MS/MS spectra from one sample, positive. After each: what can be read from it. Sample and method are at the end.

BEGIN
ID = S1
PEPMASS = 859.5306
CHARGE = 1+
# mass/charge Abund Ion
283.0190 100.0 C6H13NaO9P+
859.5334 25.2 C43H81NaO13P+ precursor
577.5179 16.1
578.5231 6.3
603.5365 5.2 C39H71O4+
284.0232 4.7
579.5292 3.2
599.5021 3.1
265.0101 2.9
806.5639 2.2
285.0246 2.1
END
Ion C43H81NaO13P+, likely [M+Na]+ of C43H81O13P; structure open. Class: Glycerophospholipids. Eluted at 8.7 min.

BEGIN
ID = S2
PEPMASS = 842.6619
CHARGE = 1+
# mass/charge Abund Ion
184.0743 100.0 C5H15NO4P+
579.5251 54.1
578.5219 47.0
577.5186 16.2 C37H69O4+
659.5916 10.3
781.5611 8.5
842.6631 8.5 C48H93NO8P+ precursor
580.5271 8.0
185.0745 7.6
786.4979 7.3
782.5497 5.0
598.4841 4.5
780.5552 4.3
END
Level 3: PC 40:2 | C48H92NO8P | [M+H]+. Eluted at 9.0 min.

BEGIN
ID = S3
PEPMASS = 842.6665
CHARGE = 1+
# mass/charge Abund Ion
184.0736 100.0 C5H15NO4P+
579.5267 31.4
578.5229 25.4
577.5217 12.2 C37H69O4+
842.6657 11.0 C48H93NO8P+ precursor
580.5235 7.0
659.5960 6.4 C43H79O4+
780.5496 6.2
123.1157 5.1
781.5687 4.4
185.0760 4.3
786.5018 4.1
240.2391 4.1
265.2495 3.1
660.6090 2.9
86.0972 2.8
END
Lipid: PC 40:2 (C48H92NO8P, [M+H]+). Eluted at 9.2 min.

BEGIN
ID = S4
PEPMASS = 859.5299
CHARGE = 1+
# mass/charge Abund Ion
283.0190 100.0 C6H13NaO9P+
859.5311 23.1 C43H81NaO13P+ precursor
577.5185 15.1
603.5373 8.5 C39H71O4+
578.5214 7.2
284.0218 7.0
604.5404 3.4
285.0269 3.1
265.2536 3.0
599.5025 2.9
265.0085 2.7
601.5217 2.1
END
Ion C43H81NaO13P+, likely [M+Na]+ of C43H81O13P; structure open. Class: Glycerophospholipids. Eluted at 9.3 min.

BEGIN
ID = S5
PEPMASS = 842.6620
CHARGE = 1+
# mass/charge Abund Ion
184.0734 100.0 C5H15NO4P+
579.5252 32.0
578.5219 25.1
577.5146 16.7
842.6596 10.2 C48H93NO8P+ precursor
185.0763 10.1
659.5916 9.4
580.5320 5.8 C36H70NO4+
240.2426 4.5
95.0867 4.1
86.1002 3.7
661.6046 3.4
239.2369 2.9
163.1478 2.7
96.0896 2.5
781.5458 2.5
END
Fragments are those of a phosphatidylcholine. Mass fits PC 40:2, C48H92NO8P, as [M+H]+. Eluted at 9.4 min.

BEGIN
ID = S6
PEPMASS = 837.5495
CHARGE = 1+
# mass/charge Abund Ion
577.5190 100.0 C37H69O4+
578.5224 47.4
184.0732 13.2 C9H12O4+•
579.5261 7.4
265.2523 5.1 C18H33O+
239.2342 4.6
575.5025 4.1 C37H67O4+
109.0993 3.2
95.0856 3.2
313.2725 2.8
END
Ion C43H82O13P+, likely [M+H]+ of C43H81O13P; structure open. Class: Glycerophospholipids. Eluted at 9.5 min.

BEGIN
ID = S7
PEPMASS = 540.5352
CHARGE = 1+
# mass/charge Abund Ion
540.5358 100.0 C34H70NO3+ precursor
256.2644 68.9 C16H34NO+
311.2945 57.8 C20H39O2+
284.2950 33.1 C18H38NO+
283.2630 26.4 C18H35O2+
312.2979 13.2
282.2781 10.6 C18H36NO+
257.2706 10.3
285.2974 9.8
274.2816 8.7
284.2656 8.7
302.3097 7.5
END
Ion formula C34H70NO3+; adduct and structure open. Eluted at 9.6 min.

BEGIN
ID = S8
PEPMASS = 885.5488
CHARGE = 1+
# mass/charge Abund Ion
283.0189 100.0 C6H13NaO9P+
286.9909 36.3
885.5456 24.5 C45H83NaO13P+ precursor
882.5133 21.4
603.5322 17.1 C37H72NaO4+
287.9950 9.5
883.5133 8.9
604.5355 8.1
625.5078 5.8
881.5076 5.8
284.0171 5.7
627.5289 4.7
824.6821 4.6
823.6635 3.9
304.9987 3.8
689.5626 3.8
626.5158 3.7
605.5424 3.6
764.5812 3.1
184.0698 2.8
265.2604 2.6
END
Ion C45H83NaO13P+, likely [M+Na]+ of C45H83O13P; structure open. Class: Glycerophospholipids. Eluted at 9.6 min.

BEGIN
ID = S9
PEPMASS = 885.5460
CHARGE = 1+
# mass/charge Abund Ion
283.0193 100.0 C6H13NaO9P+
885.5437 35.1 C45H83NaO13P+ precursor
286.9883 29.9
882.5123 18.8
603.5349 15.4
881.5249 8.2
305.9834 7.6
625.5211 6.4 C41H69O4+
604.5385 5.6
284.0232 5.5
287.9911 4.7
121.1028 4.5
883.5244 4.2
824.6663 4.1
764.5914 3.4
184.0720 3.3
265.2532 3.2
441.2355 3.2
640.6142 3.1
825.6787 3.0
304.9994 2.7
601.5185 2.6
END
Ion C45H83NaO13P+, likely [M+Na]+ of C45H83O13P; structure open. Class: Glycerophospholipids. Eluted at 9.7 min.

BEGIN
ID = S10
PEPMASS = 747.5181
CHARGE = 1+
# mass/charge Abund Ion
575.5024 100.0 C37H67O4+
576.5067 43.6
605.5457 36.0
184.0731 28.3 C9H12O4+•
603.5353 13.3 C39H71O4+
239.2373 12.3 C16H31O+
313.2732 12.1 C19H37O3+
606.5515 11.0
263.2363 10.8 C18H31O+
577.5110 10.1
337.2751 8.9 C21H37O3+
604.5366 7.6
123.1153 6.0
310.3091 5.4
137.1351 4.9
149.1326 4.9 C11H17+
109.1018 4.4 C8H13+
95.0849 4.2 C7H11+
607.5594 3.9
745.4816 3.3
121.1033 3.3
147.1156 3.1
END
Ion C40H76O10P+, likely [M+H]+ of C40H75O10P; structure open. Eluted at 9.7 min.

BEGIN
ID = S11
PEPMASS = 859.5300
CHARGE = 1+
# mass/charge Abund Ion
283.0186 100.0 C6H13NaO9P+
859.5289 21.5 C43H81NaO13P+ precursor
577.5186 17.7
603.5341 14.4
578.5210 8.7
284.0193 6.3
604.5396 5.7
285.0234 4.2
599.5052 3.6
601.5112 2.7
689.5750 2.5
799.6805 2.4
579.5268 2.1
265.2541 2.1
END
Ion C43H81NaO13P+, likely [M+Na]+ of C43H81O13P; structure open. Class: Glycerophospholipids. Eluted at 9.8 min.

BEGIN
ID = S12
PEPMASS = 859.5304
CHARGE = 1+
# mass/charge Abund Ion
283.0193 100.0 C6H13NaO9P+
859.5302 20.2 C43H81NaO13P+ precursor
603.5348 14.2
577.5190 13.9
578.5202 9.1
284.0209 7.8
604.5342 3.9
673.6131 3.6
599.5032 3.4
265.0060 3.0
285.0252 2.5
689.5660 2.3
END
Ion C43H81NaO13P+, likely [M+Na]+ of C43H81O13P; structure open. Class: Glycerophospholipids. Eluted at 9.8 min.

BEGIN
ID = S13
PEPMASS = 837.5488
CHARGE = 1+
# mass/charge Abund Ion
577.5197 100.0 C37H69O4+
578.5217 55.5
184.0741 29.5 C9H12O4+•
579.5251 8.9
575.5023 8.9 C37H67O4+
109.1003 6.7 C8H13+
782.5607 6.6
265.2516 6.0
239.2388 4.8
95.0842 4.6
313.2751 4.0 C19H37O3+
723.4912 3.5
99.1158 3.3
580.5386 3.0
146.9841 2.8
576.5083 2.7
173.0793 2.7
207.9935 2.4
247.2452 2.4
339.2878 2.2
135.1164 2.2
185.0787 2.2
END
Ion C43H82O13P+, likely [M+H]+ of C43H81O13P; structure open. Eluted at 10.0 min.

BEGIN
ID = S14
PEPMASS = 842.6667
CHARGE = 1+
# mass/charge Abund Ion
184.0736 100.0 C5H15NO4P+
782.5667 16.7
579.5262 13.0
783.5782 9.0
577.5205 8.6 C37H69O4+
842.6649 8.3 C48H93NO8P+ precursor
578.5291 7.4 C33H73NO4P+
659.5912 6.7
723.4984 6.6
146.9807 6.3
185.0772 4.5
580.5248 3.6
173.0814 3.2
784.5682 3.1
599.5038 2.8
600.5056 2.7
657.5781 2.5
701.6311 2.2
724.5009 2.1
86.0971 2.1
END
[M+H]+ of PC 40:2, C48H92NO8P. Eluted at 10.0 min.

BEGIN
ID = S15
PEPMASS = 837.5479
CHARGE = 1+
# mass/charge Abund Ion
577.5187 100.0 C37H69O4+
578.5240 33.2
184.0734 20.7 C9H12O4+•
579.5243 7.7
782.5720 6.9
239.2344 5.6
575.5058 5.2 C37H67O4+
723.5005 3.9
265.2540 3.6
95.0867 3.6
783.5815 3.6
135.1177 3.6
146.9798 3.3
97.1006 2.9
313.2689 2.7
END
Ion C43H82O13P+, likely [M+H]+ of C43H81O13P; structure open. Class: Glycerophospholipids. Eluted at 10.1 min.

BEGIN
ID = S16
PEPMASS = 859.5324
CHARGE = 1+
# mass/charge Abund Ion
283.0195 100.0 C6H13NaO9P+
689.5695 27.4 C41H78NaO6+
859.5303 23.1 C43H81NaO13P+ precursor
603.5345 19.3
577.5184 18.5
690.5737 16.8
284.0212 9.9
578.5237 7.1
691.5682 4.4
799.6689 4.3
857.1984 4.3
285.0241 3.6
80.9474 3.5
673.6157 3.4
468.4164 3.3
439.3816 2.8
604.5353 2.7
97.1014 2.6
800.6701 2.4
600.5064 2.2
135.1173 2.2
265.2510 2.2
END
Ion C43H81NaO13P+, likely [M+Na]+ of C43H81O13P; structure open. Class: Glycerophospholipids. Eluted at 10.2 min.

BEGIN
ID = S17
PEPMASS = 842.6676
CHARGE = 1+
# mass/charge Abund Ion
184.0734 100.0 C5H15NO4P+
842.6617 15.5 C48H93NO8P+ precursor
782.5642 12.9
173.0769 11.1
185.0784 10.6
578.5302 10.3
577.5165 6.8
659.6011 6.3
262.0501 5.8
783.5690 4.7
266.2544 4.3
END
PC 40:2, C48H92NO8P, [M+H]+; phosphatidylcholine by its class-specific fragments. Eluted at 10.3 min.

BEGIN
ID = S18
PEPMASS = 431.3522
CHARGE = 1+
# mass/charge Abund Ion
167.0702 100.0 C9H11O3+
151.0751 35.5 C9H11O2+
165.0543 18.0 C9H9O3+
193.0865 17.4 C11H13O3+
207.1017 16.5 C12H15O3+
165.0907 15.6 C10H13O2+
137.0594 11.4 C8H9O2+
431.3521 10.9 C28H47O3+ precursor
203.1066 9.3 C13H15O2+
189.0911 9.3 C12H13O2+
168.0726 8.2
221.1177 8.0 C13H17O3+
179.1051 7.9
179.0698 7.0 C10H11O3+
175.0741 6.4
177.0915 6.2 C11H13O2+
181.0856 5.7 C10H13O3+
161.0600 5.7 C10H9O2+
217.1239 4.0
152.0771 3.9
139.0753 3.6
161.0953 3.6
END
Best ion formula, uncertain: C28H47O3+. Eluted at 10.6 min.

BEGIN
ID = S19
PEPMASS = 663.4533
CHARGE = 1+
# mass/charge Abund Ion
495.2657 100.0 C30H40O4P+
551.3295 83.0 C34H48O4P+
496.2692 42.7
439.2026 40.1 C26H32O4P+
607.3905 37.3 C38H56O4P+ loss of C4H8
552.3326 35.4
608.3972 16.7 C38H57O4P+•
440.2052 12.8
663.4578 12.0 C42H64O4P+ precursor
383.1371 9.5
553.3350 7.3
609.3978 6.8
497.2778 6.5
217.1103 3.2
384.1429 3.0
END
Level 2: Tris(2,4-di-tert-butylphenyl)phosphate | C42H63O4P | [M+H]+ | CC(C)(C)c1ccc(OP(=O)(Oc2ccc(C(C)(C)C)cc2C(C)(C)C)Oc2ccc(C(C)(C)C)cc2C(C)(C)C)c(C(C)(C)C)c1. Belongs to Organic phosphoric acids and derivatives. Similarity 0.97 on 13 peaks. Eluted at 10.8 min.

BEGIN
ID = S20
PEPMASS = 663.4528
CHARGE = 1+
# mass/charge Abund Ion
495.2666 100.0 C30H40O4P+
551.3275 73.7 C34H48O4P+
607.3903 44.7 C38H56O4P+ loss of C4H8
496.2692 37.7
552.3326 30.4
439.2054 27.0 C26H32O4P+
663.4521 19.0 C42H64O4P+ precursor
608.3958 14.0
383.1395 8.6 C22H24O4P+
440.2139 6.3
609.3925 4.2
497.2780 3.3
553.3351 3.0
661.4232 2.2
193.0856 2.1
END
[M+H]+ of Tris(2,4-di-tert-butylphenyl)phosphate (C42H63O4P); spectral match. c1(C(C)(C)C)ccc(OP(=O)(Oc2ccc(C(C)(C)C)cc2C(C)(C)C)Oc2ccc(C(C)(C)C)cc2C(C)(C)C)c(C(C)(C)C)c1. Belongs to Organic acids and derivatives / Organic phosphoric acids and derivatives. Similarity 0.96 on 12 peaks. Eluted at 11.8 min.

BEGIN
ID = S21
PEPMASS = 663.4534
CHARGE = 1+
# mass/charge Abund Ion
495.2660 100.0 C30H40O4P+
551.3284 74.5 C34H48O4P+
607.3909 47.7 C38H56O4P+ loss of C4H8
496.2701 29.5
439.2042 28.7 C26H32O4P+
552.3331 28.2
608.3951 17.4
663.4525 17.4 C42H64O4P+ precursor
440.2082 8.7
383.1424 6.7 C22H24O4P+
553.3331 6.1
497.2729 3.9
609.4009 3.9
384.1425 2.1
END
Neutral formula C42H63O4P ([M+H]+); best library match Tris(2,4-di-tert-butylphenyl)phosphate, SMILES CC(C)(C)c1ccc(OP(=O)(Oc2ccc(C(C)(C)C)cc2C(C)(C)C)Oc2ccc(C(C)(C)C)cc2C(C)(C)C)c(C(C)(C)C)c1. Eluted at 11.9 min.

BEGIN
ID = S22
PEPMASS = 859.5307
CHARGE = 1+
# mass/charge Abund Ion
283.0192 100.0 C6H13NaO9P+
859.5333 22.9 C43H81NaO13P+ precursor
577.5217 18.3 C37H69O4+
284.0231 7.4
578.5217 7.2
226.9512 6.8
603.5332 5.2
599.5009 3.2
791.4753 2.9
285.0247 2.4
336.9295 2.3
158.9627 2.3
362.9269 2.2
265.0081 2.2
793.4928 2.2
600.5007 2.1
END
Ion C43H81NaO13P+, likely [M+Na]+ of C43H81O13P; structure open. Class: Glycerophospholipids. Eluted at 13.2 min.

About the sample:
Mass spectrometer: maXis
This injection: blank injection
Method: C18 RP-UPLC, Bruker maXis Impact QTOF
Extract: ethanol
Material: food
Data set: ONR - Human Diet - QTOF
Tags: food
Repository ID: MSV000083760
